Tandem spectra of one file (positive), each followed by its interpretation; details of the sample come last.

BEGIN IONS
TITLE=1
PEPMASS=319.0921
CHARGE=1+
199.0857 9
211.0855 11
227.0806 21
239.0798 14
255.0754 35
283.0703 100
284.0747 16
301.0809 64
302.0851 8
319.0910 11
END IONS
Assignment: The ion is C15H15N2O6+. Eluted at 4.2 min.
Fragment ions: 319.0910 C15H15N2O6+ (precursor); 301.0809 C15H13N2O5+ (loss of H2O); 283.0703 C15H11N2O4+ (loss of 2 H2O); 255.0754 C14H11N2O3+ (loss of CH2O2 + H2O); 239.0798 C14H11N2O2+ (loss of CH4O4); 227.0806 C13H11N2O2+ (loss of C2H4O4); 211.0855 C13H11N2O+ (loss of C2H4O5); 199.0857 C12H11N2O+ (loss of C3H4O5)

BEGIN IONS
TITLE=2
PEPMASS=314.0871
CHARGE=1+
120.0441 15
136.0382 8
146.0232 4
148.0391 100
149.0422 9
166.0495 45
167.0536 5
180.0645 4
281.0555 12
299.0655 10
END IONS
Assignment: Likely formula C13H15NO8 ([M+H]+, ion C13H16NO8+). Eluted at 2.9 min.
Fragment ions: 166.0495 C8H8NO3+ (loss of C5H8O5); 148.0391 C8H6NO2+ (loss of C5H10O6); 136.0382 C7H6NO2+ (loss of C6H10O6); 120.0441 C7H6NO+ (loss of C6H10O7)

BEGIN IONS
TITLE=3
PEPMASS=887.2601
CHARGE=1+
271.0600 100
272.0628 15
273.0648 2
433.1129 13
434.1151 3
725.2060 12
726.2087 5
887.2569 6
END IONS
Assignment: Likely formula C42H47O21 ([M]+, ion C42H47O21+). Eluted at 4.1 min.
Fragment ions: 887.2569 C42H47O21+ (precursor); 725.2060 C36H37O16+ (loss of C6H10O5); 433.1129 C21H21O10+; 271.0600 C15H11O5+
Ranked candidates for C42H47O21 [M]+: 46% Pelargonidin 3-(4'''-p-coumarylrutinoside)-5-glucoside, CC1OC(OCC2OC(Oc3cc4c(OC5OC(CO)C(O)C(O)C5O)cc(O)cc4[o+]c3-c3ccc(O)cc3)C(O)C(O)C2O)C(O)C(O)C1OC(=O)C=Cc1ccc(O)cc1; 54% something else

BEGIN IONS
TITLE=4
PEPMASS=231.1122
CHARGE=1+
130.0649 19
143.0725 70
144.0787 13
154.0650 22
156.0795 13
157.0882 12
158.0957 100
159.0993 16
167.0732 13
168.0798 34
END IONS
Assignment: [M+H]+ of C13H14N2O2. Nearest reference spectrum Tetrahydroharman-3-carboxylic acid, CC1NC(C(=O)O)Cc2c1[nH]c1ccccc21; the fit is partial, so an isomer is as likely. Class: Alkaloids and derivatives / Harmala alkaloids. Eluted at 2.7 min.
Fragment ions: 168.0798 C12H10N+ (loss of CH5NO2); 167.0732 C12H9N+•; 158.0957 C11H12N+ (loss of C2H3NO2); 157.0882 C11H11N+•; 156.0795 C11H10N+ (loss of C2H5NO2); 154.0650 C11H8N+ (loss of C2H7NO2); 143.0725 C10H9N+•; 130.0649 C9H8N+ (loss of C4H7NO2)

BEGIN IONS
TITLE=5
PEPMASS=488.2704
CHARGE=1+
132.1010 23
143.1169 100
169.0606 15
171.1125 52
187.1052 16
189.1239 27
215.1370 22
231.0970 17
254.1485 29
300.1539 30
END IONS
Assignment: Likely formula C21H37N5O8 ([M+H]+, ion C21H38N5O8+). Eluted at 3.0 min.
Fragment ions: 300.1539 C13H22N3O5+ (loss of C8H16N2O3); 254.1485 C12H20N3O3+; 231.0970 C9H15N2O5+; 171.1125 C8H15N2O2+; 169.0606 C7H9N2O3+; 143.1169 C7H15N2O+; 132.1010 C6H14NO2+

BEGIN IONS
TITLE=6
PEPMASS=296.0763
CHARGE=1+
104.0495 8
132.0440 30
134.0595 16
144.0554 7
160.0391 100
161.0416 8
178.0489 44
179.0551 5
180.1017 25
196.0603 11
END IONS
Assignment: Ion formula probably C13H14NO7+. Eluted at 2.9 min.
Fragment ions: 196.0603 C9H10NO4+ (loss of C4H4O3); 180.1017 C10H14NO2+ (loss of C3O5); 178.0489 C9H8NO3+ (loss of C4H6O4); 160.0391 C9H6NO2+ (loss of C4H8O5); 134.0595 C8H8NO+ (loss of C5H6O6); 132.0440 C8H6NO+ (loss of C5H8O6); 104.0495 C7H6N+ (loss of C6H8O7)

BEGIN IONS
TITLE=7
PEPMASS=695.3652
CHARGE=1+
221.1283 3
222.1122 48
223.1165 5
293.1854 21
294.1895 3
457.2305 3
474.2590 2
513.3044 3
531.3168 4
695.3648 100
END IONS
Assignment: Likely formula C37H50N4O9 ([M+H]+, ion C37H51N4O9+). Class: Phenols. Eluted at 4.0 min.
Fragment ions: 695.3648 C37H51N4O9+ (precursor); 531.3168 C28H43N4O6+ (loss of C9H8O3); 474.2590 C25H36N3O6+; 457.2305 C25H33N2O6+; 293.1854 C16H25N2O3+; 222.1122 C12H16NO3+; 221.1283 C12H17N2O2+
Ranked candidates for C37H50N4O9 [M+H]+: 19% NCCCN(CCCCN(CCCNC(=O)CCc1ccc(O)c(O)c1)C(=O)CCc1ccc(O)c(O)c1)C(=O)CCc1ccc(O)c(O)c1; 19% O=C(CCc1ccc(O)c(O)c1)NCCCNCCCCN(CCCNC(=O)CCc1ccc(O)c(O)c1)C(=O)CCc1ccc(O)c(O)c1 (in silico); 62% something else

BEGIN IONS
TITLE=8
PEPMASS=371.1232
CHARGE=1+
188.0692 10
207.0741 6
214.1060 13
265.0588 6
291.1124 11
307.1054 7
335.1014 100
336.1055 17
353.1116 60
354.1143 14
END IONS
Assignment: The ion is C19H19N2O6+. Eluted at 3.8 min.
Fragment ions: 353.1116 C19H17N2O5+ (loss of H2O); 335.1014 C19H15N2O4+ (loss of 2 H2O); 307.1054 C18H15N2O3+ (loss of CH2O2 + H2O); 291.1124 C18H15N2O2+ (loss of CH4O4); 265.0588 C15H9N2O3+ (loss of C4H10O3); 188.0692 C11H10NO2+ (loss of C8H9NO4)

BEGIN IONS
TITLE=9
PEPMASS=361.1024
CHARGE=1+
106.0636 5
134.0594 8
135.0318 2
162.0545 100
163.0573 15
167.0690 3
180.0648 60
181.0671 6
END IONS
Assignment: Likely formula C17H16N2O7 ([M+H]+, ion C17H17N2O7+). Eluted at 4.1 min.
Fragment ions: 180.0648 C9H10NO3+ (loss of C8H7NO4); 162.0545 C9H8NO2+ (loss of C8H9NO5); 134.0594 C8H8NO+

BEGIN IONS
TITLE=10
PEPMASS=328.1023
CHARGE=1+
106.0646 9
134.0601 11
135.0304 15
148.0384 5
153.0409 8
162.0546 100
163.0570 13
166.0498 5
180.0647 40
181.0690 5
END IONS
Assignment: Likely formula C14H17NO8 ([M+H]+, ion C14H18NO8+). Eluted at 3.4 min.
Fragment ions: 180.0647 C9H10NO3+ (loss of C5H8O5); 166.0498 C8H8NO3+ (loss of C6H10O5); 162.0546 C9H8NO2+ (loss of C5H10O6); 148.0384 C8H6NO2+ (loss of C6H12O6); 135.0304 C7H5NO2+•; 134.0601 C8H8NO+ (loss of C6H10O7); 106.0646 C7H8N+

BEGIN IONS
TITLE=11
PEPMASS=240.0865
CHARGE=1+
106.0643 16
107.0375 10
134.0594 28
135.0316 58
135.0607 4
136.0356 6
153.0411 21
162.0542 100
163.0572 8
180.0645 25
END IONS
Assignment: Likely formula C11H13NO5 ([M+H]+, ion C11H14NO5+). Class: Carboxylic acids and derivatives. Eluted at 3.3 min.
Fragment ions: 180.0645 C9H10NO3+ (loss of C2H4O2); 162.0542 C9H8NO2+ (loss of C2H6O3); 153.0411 C7H7NO3+•; 135.0316 C7H5NO2+•; 134.0594 C8H8NO+ (loss of C3H6O4); 106.0643 C7H8N+ (loss of C4H6O5)

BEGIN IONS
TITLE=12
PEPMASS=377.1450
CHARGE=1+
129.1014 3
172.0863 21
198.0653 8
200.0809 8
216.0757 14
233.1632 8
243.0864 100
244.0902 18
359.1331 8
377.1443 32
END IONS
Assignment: Riboflavin, Cc1cc2nc3c(=O)[nH]c(=O)nc-3n(CC(O)C(O)C(O)CO)c2cc1C; C17H20N4O6, [M+H]+. No standard was run. Class: Pteridines and derivatives. Eluted at 3.2 min.
Fragment ions: 377.1443 C17H21N4O6+ (precursor); 359.1331 C17H19N4O5+ (loss of H2O); 233.1632 C14H21N2O+ (loss of C3N2O5); 216.0757 C11H10N3O2+ (loss of C6H11NO4); 200.0809 C11H10N3O+ (loss of C6H11NO5); 198.0653 C11H8N3O+ (loss of C6H13NO5); 172.0863 C10H10N3+
Ranked candidates for C17H20N4O6 [M+H]+: 92% Riboflavin, Cc1cc2nc3c(=O)[nH]c(=O)nc-3n(CC(O)C(O)C(O)CO)c2cc1C; 8% something else

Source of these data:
Organisms in the study include: Homo sapiens, Rattus norvegicus
Mass spectrometer: maXis
Preparation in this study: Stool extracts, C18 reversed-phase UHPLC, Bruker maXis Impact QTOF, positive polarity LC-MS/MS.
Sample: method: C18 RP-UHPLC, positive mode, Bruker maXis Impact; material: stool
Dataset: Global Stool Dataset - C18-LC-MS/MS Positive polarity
Keywords: Stool
